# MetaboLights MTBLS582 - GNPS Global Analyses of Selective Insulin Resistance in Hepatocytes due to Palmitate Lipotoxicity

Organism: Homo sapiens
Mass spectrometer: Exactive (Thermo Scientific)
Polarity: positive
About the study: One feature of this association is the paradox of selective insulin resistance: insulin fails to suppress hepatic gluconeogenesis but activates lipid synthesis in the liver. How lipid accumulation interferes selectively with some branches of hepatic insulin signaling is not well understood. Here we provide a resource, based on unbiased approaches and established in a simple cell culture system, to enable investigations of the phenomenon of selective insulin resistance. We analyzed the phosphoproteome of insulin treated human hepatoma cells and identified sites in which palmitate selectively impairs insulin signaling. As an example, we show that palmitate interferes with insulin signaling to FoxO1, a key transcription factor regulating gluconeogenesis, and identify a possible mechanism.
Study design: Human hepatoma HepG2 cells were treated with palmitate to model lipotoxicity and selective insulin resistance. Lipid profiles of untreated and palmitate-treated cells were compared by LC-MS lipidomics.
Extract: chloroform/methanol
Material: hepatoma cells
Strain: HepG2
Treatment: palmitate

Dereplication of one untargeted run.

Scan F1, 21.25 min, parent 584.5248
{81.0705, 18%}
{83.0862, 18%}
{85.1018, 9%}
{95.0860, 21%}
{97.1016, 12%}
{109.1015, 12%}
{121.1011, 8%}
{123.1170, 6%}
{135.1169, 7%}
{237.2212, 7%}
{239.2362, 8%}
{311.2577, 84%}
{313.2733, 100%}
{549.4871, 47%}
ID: DG 16:0_16:1, C35H66O5, [M+NH4]+; diacylglycerol by its class-specific fragments. Double-bond positions are not determined.
Assigned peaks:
  81.0705 C6H9+
  83.0862 C6H11+
  85.1018 C6H13+
  95.0860 C7H11+
  97.1016 C7H13+
  109.1015 C8H13+
  121.1011 C9H13+
  123.1170 C9H15+
  135.1169 C10H15+
  237.2212 C16H29O+

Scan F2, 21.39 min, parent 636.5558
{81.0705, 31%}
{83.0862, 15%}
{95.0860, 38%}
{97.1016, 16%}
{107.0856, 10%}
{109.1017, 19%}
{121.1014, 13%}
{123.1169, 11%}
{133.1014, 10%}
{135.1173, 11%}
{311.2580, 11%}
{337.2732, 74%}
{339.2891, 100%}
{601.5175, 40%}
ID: Lipid: DG 18:1_18:2 (C39H70O5, [M+NH4]+).
Assigned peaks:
  81.0705 C6H9+
  83.0862 C6H11+
  95.0860 C7H11+
  97.1016 C7H13+
  107.0856 C8H11+
  109.1017 C8H13+
  121.1014 C9H13+
  123.1169 C9H15+
  133.1014 C10H13+
  135.1173 C10H15+

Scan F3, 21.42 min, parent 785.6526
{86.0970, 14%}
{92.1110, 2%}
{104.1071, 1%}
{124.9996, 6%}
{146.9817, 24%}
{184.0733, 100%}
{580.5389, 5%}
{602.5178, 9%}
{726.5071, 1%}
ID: Lipid SM 40:2;O2 (C45H89N2O6P, [M+H]+); chains and positions are not fixed.
Assigned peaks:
  86.0970 C5H12N+
  184.0733 C5H15NO4P+

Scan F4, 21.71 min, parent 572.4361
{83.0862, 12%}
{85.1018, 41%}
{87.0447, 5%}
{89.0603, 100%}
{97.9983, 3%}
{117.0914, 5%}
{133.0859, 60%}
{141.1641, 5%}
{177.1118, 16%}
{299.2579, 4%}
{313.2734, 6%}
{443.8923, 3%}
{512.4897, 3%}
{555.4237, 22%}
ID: Likely formula C28H58O10 ([M+NH4]+, ion C28H62NO10+). Likely class: Organooxygen compounds.
Assigned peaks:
  83.0862 C6H11+
  85.1018 C6H13+
  87.0447 C4H7O2+
  89.0603 C4H9O2+
  117.0914 C6H13O2+
  133.0859 C6H13O3+
  141.1641 C10H21+
Ranked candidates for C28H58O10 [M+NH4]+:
  CCCCCCCCCCOCCOCCOCCOCCOCCOCCOCCOCCOCCO (0.40)
  CC(C)CCCCCCCOCCOCCOCCOCCOCCOCCOCCOCCOCCO (0.05)
  something else (0.55)

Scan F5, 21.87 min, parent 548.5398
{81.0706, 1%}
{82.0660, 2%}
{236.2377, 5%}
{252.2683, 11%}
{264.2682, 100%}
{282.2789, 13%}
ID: [M+H-H2O]+ of Cer 18:1;O2/18:0, C36H71NO3 (rule-based lipid annotation).
Assigned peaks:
  236.2377 C16H30N+

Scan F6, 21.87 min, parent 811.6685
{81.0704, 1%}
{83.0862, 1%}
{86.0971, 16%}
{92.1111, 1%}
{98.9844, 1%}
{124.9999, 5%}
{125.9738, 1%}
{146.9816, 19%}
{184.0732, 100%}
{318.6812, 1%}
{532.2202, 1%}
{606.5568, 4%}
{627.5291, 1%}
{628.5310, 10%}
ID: Lipid SM 42:3;O2 (C47H91N2O6P, [M+H]+); chains and positions are not fixed.
Assigned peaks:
  86.0971 C5H12N+
  124.9999 C2H6O4P+
  184.0732 C5H15NO4P+

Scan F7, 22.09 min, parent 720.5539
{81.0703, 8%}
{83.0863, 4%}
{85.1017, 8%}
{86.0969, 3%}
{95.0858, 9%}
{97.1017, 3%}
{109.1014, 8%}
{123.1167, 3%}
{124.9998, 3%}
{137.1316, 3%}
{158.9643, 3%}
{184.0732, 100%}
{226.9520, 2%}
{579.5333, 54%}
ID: Ion formula C39H79NO8P+; adduct and structure open. Likely class: Glycerophospholipids.
Assigned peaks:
  81.0703 C6H9+
  83.0863 C6H11+
  85.1017 C6H13+
  95.0858 C7H11+
  109.1014 C8H13+
  184.0732 C5H15NO4P+

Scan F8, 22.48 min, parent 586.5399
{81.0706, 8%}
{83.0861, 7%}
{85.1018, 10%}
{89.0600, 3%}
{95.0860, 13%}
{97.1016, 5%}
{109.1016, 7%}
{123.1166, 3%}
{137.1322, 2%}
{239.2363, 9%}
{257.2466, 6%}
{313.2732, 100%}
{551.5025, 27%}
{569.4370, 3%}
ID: Fragments are those of a diacylglycerol. Mass fits DG 16:0_16:0, C35H68O5, as [M+NH4]+. Branching and the place of the chain on the backbone are not determined.
Assigned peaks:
  81.0706 C6H9+
  83.0861 C6H11+
  85.1018 C6H13+
  95.0860 C7H11+
  97.1016 C7H13+
  109.1016 C8H13+

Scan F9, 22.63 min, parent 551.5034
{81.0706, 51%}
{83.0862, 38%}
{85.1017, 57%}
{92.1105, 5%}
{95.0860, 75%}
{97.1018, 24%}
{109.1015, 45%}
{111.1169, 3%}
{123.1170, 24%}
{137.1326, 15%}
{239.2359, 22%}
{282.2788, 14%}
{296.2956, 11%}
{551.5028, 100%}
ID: Ion formula C35H67O4+; adduct and structure open.
Assigned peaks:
  81.0706 C6H9+
  83.0862 C6H11+
  85.1017 C6H13+
  95.0860 C7H11+
  97.1018 C7H13+
  109.1015 C8H13+
  111.1169 C8H15+
  123.1170 C9H15+
  137.1326 C10H17+
  551.5028 C35H67O4+ precursor

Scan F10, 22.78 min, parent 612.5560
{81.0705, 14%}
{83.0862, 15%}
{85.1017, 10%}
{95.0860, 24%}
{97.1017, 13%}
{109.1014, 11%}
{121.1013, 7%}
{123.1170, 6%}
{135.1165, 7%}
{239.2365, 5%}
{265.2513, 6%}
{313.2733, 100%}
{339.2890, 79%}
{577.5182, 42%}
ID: Fragments are those of a diacylglycerol. Mass fits DG 16:0_18:1, C37H70O5, as [M+NH4]+. Double-bond positions are not determined.
Assigned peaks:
  81.0705 C6H9+
  83.0862 C6H11+
  85.1017 C6H13+
  95.0860 C7H11+
  97.1017 C7H13+
  109.1014 C8H13+
  121.1013 C9H13+
  123.1170 C9H15+
  135.1165 C10H15+

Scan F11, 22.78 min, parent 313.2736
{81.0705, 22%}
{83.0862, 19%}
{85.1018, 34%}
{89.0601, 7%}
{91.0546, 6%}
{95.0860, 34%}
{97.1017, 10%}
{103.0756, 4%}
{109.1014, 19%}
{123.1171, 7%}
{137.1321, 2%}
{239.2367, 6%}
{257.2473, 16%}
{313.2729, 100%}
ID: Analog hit: MG 14:0 | [M+H-H2O]+ | delta +28.0313 | +C2H4. That gives C19H37O3+. The formula is firmer than the structure. May be an in-source fragment of F10.
Assigned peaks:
  81.0705 C6H9+
  83.0862 C6H11+
  85.1018 C6H13+
  95.0860 C7H11+
  97.1017 C7H13+
  103.0756 C5H11O2+
  109.1014 C8H13+
  123.1171 C9H15+
  137.1321 C10H17+
  313.2729 C19H37O3+ precursor

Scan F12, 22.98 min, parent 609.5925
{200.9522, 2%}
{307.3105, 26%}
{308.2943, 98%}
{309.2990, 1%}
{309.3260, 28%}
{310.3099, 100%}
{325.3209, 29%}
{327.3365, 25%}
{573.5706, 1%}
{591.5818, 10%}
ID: Unassigned.

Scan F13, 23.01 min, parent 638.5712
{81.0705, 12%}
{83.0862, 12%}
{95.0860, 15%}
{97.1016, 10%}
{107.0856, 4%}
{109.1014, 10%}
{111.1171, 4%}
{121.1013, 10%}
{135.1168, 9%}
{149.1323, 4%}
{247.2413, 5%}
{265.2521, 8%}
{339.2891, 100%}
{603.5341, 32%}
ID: [M+NH4]+ of DG 18:1_18:1, C39H72O5 (rule-based lipid annotation).
Assigned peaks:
  81.0705 C6H9+
  83.0862 C6H11+
  95.0860 C7H11+
  97.1016 C7H13+
  109.1014 C8H13+
  111.1171 C8H15+
  121.1013 C9H13+
  135.1168 C10H15+

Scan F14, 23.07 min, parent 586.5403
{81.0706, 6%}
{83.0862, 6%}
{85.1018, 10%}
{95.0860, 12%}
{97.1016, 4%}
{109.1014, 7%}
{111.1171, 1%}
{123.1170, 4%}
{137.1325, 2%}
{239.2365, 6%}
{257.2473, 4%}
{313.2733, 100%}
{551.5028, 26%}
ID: Lipid: DG 16:0_16:0 (C35H68O5, [M+NH4]+).
Assigned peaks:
  81.0706 C6H9+
  83.0862 C6H11+
  85.1018 C6H13+
  95.0860 C7H11+
  97.1016 C7H13+
  109.1014 C8H13+

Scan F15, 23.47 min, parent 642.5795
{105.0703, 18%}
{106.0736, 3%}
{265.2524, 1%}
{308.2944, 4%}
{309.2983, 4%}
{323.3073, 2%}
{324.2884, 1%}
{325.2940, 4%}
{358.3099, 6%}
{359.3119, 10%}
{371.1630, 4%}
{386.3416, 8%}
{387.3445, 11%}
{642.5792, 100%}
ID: Ion formula C40H77NNaO3+; adduct and structure open. This ion alone may not settle the call.
Assigned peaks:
  105.0703 C8H9+
  308.2944 C18H39NNaO+
  324.2884 C18H39NNaO2+
  358.3099 C22H41NNaO+
  386.3416 C24H45NNaO+
  642.5792 C40H77NNaO3+ precursor

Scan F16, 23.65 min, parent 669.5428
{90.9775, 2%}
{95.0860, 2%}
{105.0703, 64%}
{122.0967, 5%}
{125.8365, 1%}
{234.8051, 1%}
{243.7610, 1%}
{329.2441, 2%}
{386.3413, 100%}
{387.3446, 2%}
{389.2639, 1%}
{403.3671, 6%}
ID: No annotation.

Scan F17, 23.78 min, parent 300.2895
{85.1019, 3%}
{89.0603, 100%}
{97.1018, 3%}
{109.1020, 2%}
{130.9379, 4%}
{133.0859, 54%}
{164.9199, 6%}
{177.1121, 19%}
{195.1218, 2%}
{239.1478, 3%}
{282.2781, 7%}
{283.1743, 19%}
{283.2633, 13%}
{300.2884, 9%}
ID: Ion formula C18H38NO2+; adduct and structure open.
Assigned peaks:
  283.2633 C18H35O2+
  300.2884 C18H38NO2+ precursor

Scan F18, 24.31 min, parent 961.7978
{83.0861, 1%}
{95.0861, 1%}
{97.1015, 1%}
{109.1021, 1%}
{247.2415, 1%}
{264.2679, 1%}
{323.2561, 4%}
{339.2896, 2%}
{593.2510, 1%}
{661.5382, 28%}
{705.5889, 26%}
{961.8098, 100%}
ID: No confident match or formula.

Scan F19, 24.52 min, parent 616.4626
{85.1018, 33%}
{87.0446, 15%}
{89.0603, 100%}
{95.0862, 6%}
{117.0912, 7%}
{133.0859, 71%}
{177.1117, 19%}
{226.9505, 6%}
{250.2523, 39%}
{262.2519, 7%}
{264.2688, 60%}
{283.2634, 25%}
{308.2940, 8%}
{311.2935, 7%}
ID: Ion formula C30H66NO11+; adduct and structure open. Likely class: Organooxygen compounds.
Assigned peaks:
  85.1018 C6H13+
  87.0446 C4H7O2+
  89.0603 C4H9O2+
  95.0862 C7H11+
  117.0912 C6H13O2+
  133.0859 C6H13O3+
  264.2688 C18H34N+
  283.2634 C18H35O2+

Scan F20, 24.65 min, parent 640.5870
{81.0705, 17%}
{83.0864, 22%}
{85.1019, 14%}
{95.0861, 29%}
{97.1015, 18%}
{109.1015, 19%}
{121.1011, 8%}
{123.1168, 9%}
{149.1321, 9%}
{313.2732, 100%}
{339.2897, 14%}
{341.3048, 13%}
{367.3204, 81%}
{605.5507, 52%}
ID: diacylglycerol; DG 16:0_20:1; C39H74O5; [M+NH4]+. Chain lengths come from the fragments; sn-positions and double-bond positions are open.
Assigned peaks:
  81.0705 C6H9+
  83.0864 C6H11+
  85.1019 C6H13+
  95.0861 C7H11+
  97.1015 C7H13+
  109.1015 C8H13+
  121.1011 C9H13+
  123.1168 C9H15+
  149.1321 C11H17+
  339.2897 C21H39O3+
  605.5507 C39H73O4+

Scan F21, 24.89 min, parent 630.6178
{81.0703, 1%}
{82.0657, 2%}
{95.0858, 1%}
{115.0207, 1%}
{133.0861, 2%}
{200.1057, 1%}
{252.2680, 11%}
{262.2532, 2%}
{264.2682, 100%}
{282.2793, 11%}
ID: Lipid: Cer 18:1;O2/24:1 (C42H81NO3, [M+H-H2O]+).
Assigned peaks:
  282.2793 C18H36NO+

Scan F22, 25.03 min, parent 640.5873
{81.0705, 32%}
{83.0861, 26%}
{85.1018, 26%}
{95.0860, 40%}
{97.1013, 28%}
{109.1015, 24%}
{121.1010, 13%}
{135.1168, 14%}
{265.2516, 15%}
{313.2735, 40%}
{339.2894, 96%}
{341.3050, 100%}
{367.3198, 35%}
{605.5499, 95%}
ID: diacylglycerol; DG 36:1; C39H74O5; [M+NH4]+. Sum composition; the individual chains are not resolved.
Assigned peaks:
  81.0705 C6H9+
  83.0861 C6H11+
  85.1018 C6H13+
  95.0860 C7H11+
  97.1013 C7H13+
  109.1015 C8H13+
  121.1010 C9H13+
  135.1168 C10H15+

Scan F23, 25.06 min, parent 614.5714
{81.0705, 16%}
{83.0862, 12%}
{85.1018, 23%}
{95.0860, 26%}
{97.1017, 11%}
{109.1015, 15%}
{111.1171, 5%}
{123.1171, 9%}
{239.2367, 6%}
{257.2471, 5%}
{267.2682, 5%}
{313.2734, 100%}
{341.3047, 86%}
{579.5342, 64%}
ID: Level 3: DG 16:0_18:0 | C37H72O5 | [M+NH4]+. The spectrum gives chain length, not branching or attachment site.
Assigned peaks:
  81.0705 C6H9+
  83.0862 C6H11+
  85.1018 C6H13+
  95.0860 C7H11+
  97.1017 C7H13+
  109.1015 C8H13+
  111.1171 C8H15+
  123.1171 C9H15+

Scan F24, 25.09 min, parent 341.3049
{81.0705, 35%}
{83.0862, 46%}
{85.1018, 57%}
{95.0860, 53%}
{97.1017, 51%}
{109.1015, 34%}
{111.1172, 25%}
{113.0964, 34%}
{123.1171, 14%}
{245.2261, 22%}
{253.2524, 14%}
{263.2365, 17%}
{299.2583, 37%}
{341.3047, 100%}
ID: Ion formula C21H41O3+; adduct and structure open. May be an in-source fragment.
Assigned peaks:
  81.0705 C6H9+
  83.0862 C6H11+
  85.1018 C6H13+
  95.0860 C7H11+
  97.1017 C7H13+
  109.1015 C8H13+
  111.1172 C8H15+
  113.0964 C7H13O+
  123.1171 C9H15+
  299.2583 C18H35O3+
  341.3047 C21H41O3+ precursor

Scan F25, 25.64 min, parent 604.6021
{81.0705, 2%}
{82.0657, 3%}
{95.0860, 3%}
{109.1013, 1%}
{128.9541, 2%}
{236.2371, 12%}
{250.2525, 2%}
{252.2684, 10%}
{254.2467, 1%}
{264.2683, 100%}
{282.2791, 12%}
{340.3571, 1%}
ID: Lipid: Cer 18:1;O2/22:0 (C40H79NO3, [M+H-H2O]+). Double-bond positions are not determined.

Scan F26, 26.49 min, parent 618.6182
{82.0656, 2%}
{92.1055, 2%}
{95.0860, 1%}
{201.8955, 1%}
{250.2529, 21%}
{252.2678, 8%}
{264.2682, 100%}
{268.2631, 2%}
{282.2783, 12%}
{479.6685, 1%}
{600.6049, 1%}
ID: [M+H-H2O]+ of Cer 18:1;O2/23:0, C41H81NO3 (rule-based lipid annotation).
Assigned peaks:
  250.2529 C17H32N+

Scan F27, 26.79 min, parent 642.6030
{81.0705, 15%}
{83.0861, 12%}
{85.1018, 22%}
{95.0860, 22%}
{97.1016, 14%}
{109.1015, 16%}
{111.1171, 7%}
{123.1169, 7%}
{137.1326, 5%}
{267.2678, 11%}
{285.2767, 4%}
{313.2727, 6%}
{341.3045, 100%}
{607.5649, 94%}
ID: DG 18:0_18:0, C39H76O5, [M+NH4]+; diacylglycerol by its class-specific fragments.
Assigned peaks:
  81.0705 C6H9+
  83.0861 C6H11+
  85.1018 C6H13+
  95.0860 C7H11+
  97.1016 C7H13+
  109.1015 C8H13+
  111.1171 C8H15+
  123.1169 C9H15+
  137.1326 C10H17+

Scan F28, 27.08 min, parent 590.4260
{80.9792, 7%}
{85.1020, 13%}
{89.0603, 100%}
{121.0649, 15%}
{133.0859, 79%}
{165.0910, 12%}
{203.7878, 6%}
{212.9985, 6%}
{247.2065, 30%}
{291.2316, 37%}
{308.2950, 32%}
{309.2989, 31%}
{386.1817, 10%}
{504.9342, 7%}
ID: Ion formula C31H60NO9+; adduct and structure open. Likely class: Phenol ethers.
Assigned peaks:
  85.1020 C6H13+
  121.0649 C8H9O+
  165.0910 C10H13O2+
  247.2065 C17H27O+
  308.2950 C20H38NO+

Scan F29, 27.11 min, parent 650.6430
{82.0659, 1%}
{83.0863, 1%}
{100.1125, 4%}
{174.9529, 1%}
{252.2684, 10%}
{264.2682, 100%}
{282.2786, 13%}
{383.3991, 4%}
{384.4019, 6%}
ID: Head-group and chain ions give ceramide: Cer 18:1;O2/24:0, C42H83NO3, [M+H]+.
Assigned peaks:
  100.1125 C6H14N+

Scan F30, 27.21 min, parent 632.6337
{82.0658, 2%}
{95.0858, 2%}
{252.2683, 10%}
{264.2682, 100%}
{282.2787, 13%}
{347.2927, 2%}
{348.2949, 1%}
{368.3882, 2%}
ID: [M+H-H2O]+ of Cer 18:1;O2/24:0, C42H83NO3 (rule-based lipid annotation).

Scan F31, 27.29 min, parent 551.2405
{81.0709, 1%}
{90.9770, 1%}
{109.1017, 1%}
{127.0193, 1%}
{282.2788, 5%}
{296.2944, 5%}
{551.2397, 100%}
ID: Unassigned.

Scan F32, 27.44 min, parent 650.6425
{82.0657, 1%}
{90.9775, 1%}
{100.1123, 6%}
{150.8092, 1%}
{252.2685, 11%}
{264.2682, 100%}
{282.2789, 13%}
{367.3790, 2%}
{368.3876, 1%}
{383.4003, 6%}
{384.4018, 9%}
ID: [M+H]+ of Cer 18:1;O2/24:0, C42H83NO3 (rule-based lipid annotation). Double-bond positions are not determined.
Assigned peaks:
  100.1123 C6H14N+

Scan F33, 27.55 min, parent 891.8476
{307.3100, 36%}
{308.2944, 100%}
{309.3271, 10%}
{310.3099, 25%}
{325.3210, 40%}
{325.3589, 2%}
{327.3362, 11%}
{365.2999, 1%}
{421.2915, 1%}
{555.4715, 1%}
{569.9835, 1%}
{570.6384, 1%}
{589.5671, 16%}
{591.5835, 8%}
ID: Unassigned.
